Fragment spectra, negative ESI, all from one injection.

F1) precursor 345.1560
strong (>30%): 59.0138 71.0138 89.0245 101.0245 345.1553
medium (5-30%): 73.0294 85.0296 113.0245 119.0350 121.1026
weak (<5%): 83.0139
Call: Assigned ions: 119.0350 C4H7O4-, 113.0245 C5H5O3-, 101.0245 C4H5O3-, 89.0245 C3H5O3-, 71.0138 C3H3O2-, 59.0138 C2H3O2-. Likely formula C16H26O8 ([M-H]-, ion C16H25O8-). Confidence 0.99. Collision energy 27.5.

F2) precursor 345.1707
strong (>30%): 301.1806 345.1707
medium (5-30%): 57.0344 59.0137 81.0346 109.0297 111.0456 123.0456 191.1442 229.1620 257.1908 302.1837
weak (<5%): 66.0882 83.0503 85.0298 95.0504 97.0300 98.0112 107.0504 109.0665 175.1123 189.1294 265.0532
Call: Likely formula C20H26O5 ([M-H]-, ion C20H25O5-). Confidence 0.99. Collision energy 27.5.
Ranked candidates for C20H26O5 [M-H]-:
  CC1CC2OC(=O)C3(C)CCCC(C)(C23)C12CC(=O)C1(C=COC1)O2 0.08
  deacetylpseudolaric acid A, CC1=CCC23CCC(C(C)(C=CC=C(C)C(=O)O)OC2=O)C3(O)CC1 0.06
  CC(C)=C1CCC(C)C2(CC(c3ccoc3)OC2=O)C1CCC(=O)O 0.05
  C=C1CCC(C)C(C)(CCC2=CC(=O)OC2O)CC=CC=C1C(=O)O 0.05
  none of these 0.76

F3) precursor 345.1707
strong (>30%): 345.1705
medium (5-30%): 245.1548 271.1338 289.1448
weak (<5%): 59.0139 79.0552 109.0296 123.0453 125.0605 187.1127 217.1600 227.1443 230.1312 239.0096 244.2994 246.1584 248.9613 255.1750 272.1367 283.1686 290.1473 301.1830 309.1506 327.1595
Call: Fragments: 289.1448 C17H21O4-, 245.1548 C16H21O2-. Ion formula C20H25O5-; adduct and structure open. Confidence 1.00. Collision energy 27.5.

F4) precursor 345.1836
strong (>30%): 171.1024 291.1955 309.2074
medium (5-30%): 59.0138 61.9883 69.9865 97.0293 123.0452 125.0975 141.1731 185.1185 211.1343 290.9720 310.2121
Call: Main product ions: 309.2074 C18H29O4-, 211.1343 C12H19O3-, 185.1185 C10H17O3-, 171.1024 C9H15O3-, 97.0293 C5H5O2-, 59.0138 C2H3O2-. Ion formula C18H30ClO4-; adduct and structure open. Confidence 0.99. Collision energy 27.5.

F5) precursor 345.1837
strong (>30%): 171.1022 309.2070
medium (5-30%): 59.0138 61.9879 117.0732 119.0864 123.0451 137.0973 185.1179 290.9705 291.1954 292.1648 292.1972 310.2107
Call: Likely formula C18H30O4 ([M+Cl]-, ion C18H30ClO4-). Confidence 0.90. Collision energy 27.5.
Ranked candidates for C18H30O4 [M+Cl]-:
  CCC=CCC=CC=COC(O)CCCCCCCC(=O)O 0.06
  none of these 0.94

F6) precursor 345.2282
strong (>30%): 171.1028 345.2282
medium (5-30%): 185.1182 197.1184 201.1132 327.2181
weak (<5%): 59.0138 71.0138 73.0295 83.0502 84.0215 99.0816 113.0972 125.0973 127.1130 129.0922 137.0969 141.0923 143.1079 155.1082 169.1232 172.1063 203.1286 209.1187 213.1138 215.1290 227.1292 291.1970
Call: Fragments: 201.1132 C10H17O4-, 185.1182 C10H17O3-, 171.1028 C9H15O3-. Likely formula C18H34O6 ([M-H]-, ion C18H33O6-). Confidence 0.96. Collision energy 27.5.
Ranked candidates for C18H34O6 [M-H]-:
  CCCCCC(O)C(O)C1OC1C(O)CCCCCCCC(=O)O 0.11
  none of these 0.89

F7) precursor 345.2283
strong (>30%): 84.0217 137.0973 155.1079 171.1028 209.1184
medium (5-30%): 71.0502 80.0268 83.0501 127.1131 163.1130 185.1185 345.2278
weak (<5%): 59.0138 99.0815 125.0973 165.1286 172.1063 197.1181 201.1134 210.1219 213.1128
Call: Likely formula C18H34O6 ([M-H]-, ion C18H33O6-). Confidence 0.98. Collision energy 27.5.

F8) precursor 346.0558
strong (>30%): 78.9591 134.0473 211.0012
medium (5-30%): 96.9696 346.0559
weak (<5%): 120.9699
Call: Main product ions: 211.0012 C5H8O7P-, 134.0473 C5H4N5-, 78.9591 O3P-. Putatively 3'-AMP (C10H14N5O7P, [M-H]-): Nc1ncnc2c1ncn2C1OC(CO)C(OP(=O)(O)O)C1O. Collision energy 27.5.

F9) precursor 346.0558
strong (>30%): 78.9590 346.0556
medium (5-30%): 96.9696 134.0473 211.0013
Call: 3'-AMP, Nc1ncnc2c1ncn2C1OC(CO)C(OP(=O)(O)O)C1O or a close isomer (C10H14N5O7P, [M-H]-). Class: Purine nucleotides. Confidence 0.96. Collision energy 27.5.
Ranked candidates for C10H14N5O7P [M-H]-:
  2'-Adenylic acid, Nc1ncnc2c1ncn2C1OC(CO)C(O)C1OP(=O)(O)O 0.30
  3'-AMP, Nc1ncnc2c1ncn2C1OC(CO)C(OP(=O)(O)O)C1O 0.30
  adenosine 5'-monophosphate, Nc1ncnc2c1ncn2C1OC(COP(=O)(O)O)C(O)C1O 0.05
  Nc1ncnc2c1ncn2C1OC(CO)C2OP(O)(O)(O)OC21 0.04
  none of these 0.31

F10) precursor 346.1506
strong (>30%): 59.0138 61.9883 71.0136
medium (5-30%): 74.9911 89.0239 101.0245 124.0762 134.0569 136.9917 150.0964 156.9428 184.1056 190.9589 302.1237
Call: Fragments: 101.0245 C4H5O3-, 71.0136 C3H3O2-, 59.0138 C2H3O2-. Ion formula C15H24NO8-; adduct and structure open. Confidence 0.93. Collision energy 27.5.

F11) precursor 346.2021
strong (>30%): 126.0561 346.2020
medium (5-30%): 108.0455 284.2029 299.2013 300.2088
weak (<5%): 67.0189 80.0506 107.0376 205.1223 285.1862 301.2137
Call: Ion formula C20H28NO4-; adduct and structure open. Confidence 0.98. Collision energy 27.5.

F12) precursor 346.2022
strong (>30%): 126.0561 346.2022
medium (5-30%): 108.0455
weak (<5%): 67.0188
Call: Ion formula C20H28NO4-; adduct and structure open. Confidence 0.98. Collision energy 27.5.

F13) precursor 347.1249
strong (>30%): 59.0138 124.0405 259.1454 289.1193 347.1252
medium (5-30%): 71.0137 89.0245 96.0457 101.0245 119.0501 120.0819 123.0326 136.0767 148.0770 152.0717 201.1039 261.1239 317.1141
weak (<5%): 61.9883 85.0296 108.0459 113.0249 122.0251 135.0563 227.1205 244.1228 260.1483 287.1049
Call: Tentative composition C17H19N2O6-. Confidence 0.82. Collision energy 27.5.

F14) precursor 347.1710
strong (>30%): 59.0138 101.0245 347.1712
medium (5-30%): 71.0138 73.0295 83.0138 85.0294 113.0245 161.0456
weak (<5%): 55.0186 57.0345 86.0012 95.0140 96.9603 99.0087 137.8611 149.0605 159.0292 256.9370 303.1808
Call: Ion formula C16H27O8-; adduct and structure open. Confidence 1.00. Collision energy 27.5.

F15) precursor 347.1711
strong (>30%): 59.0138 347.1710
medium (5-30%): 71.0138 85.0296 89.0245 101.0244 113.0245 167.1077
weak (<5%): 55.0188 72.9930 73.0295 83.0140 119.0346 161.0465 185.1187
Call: Ion formula C16H27O8-; adduct and structure open. Confidence 1.00. Collision energy 27.5.

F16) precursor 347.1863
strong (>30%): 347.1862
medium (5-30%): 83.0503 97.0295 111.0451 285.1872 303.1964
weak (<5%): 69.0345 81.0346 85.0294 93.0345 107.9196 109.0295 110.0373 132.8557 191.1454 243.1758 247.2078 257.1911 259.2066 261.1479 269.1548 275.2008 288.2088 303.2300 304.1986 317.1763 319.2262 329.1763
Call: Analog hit: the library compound | C=C1CCC2C(C)(CO)C(O)CCC2(C)C1C=CC1=CCOC1=O | [M-H]- | delta +15.9949 | +O. Ion C20H27O5-, neutral C20H28O5. The formula is firmer than the structure. Collision energy 27.5.

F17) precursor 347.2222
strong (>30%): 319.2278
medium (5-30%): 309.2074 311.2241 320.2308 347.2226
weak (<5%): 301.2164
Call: Main product ions: 319.2278 C20H31O3-, 309.2074 C18H29O4-. Ion formula C21H31O4-; adduct and structure open. Confidence 0.99. Collision energy 27.5.

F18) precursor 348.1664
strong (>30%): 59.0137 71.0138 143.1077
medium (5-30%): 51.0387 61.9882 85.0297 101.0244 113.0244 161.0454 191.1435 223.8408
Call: Assigned ions: 143.1077 C8H15O2-, 113.0244 C5H5O3-, 101.0244 C4H5O3-, 85.0297 C4H5O2-, 71.0138 C3H3O2-, 59.0137 C2H3O2-. Ion formula C15H26NO8-; adduct and structure open. Confidence 1.00. Collision energy 27.5.

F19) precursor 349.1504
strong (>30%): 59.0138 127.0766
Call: Peaks explained: 127.0766 C7H11O2-, 59.0138 C2H3O2-. Likely formula C15H26O9 ([M-H]-, ion C15H25O9-). Confidence 0.74. Collision energy 27.5.

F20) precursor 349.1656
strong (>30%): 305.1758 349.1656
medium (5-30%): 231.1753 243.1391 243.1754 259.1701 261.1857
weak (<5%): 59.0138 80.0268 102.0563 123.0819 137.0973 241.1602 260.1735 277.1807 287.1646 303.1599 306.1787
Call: Ion formula C19H25O6-; adduct and structure open. Confidence 1.00. Collision energy 27.5.

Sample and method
Organism listed for the study: Sagittaria trifolia
Mass spectrometer: Q Exactive
Title: Reference metabolome of Sagittaria trifolia, several tissues, redundant spectra removed
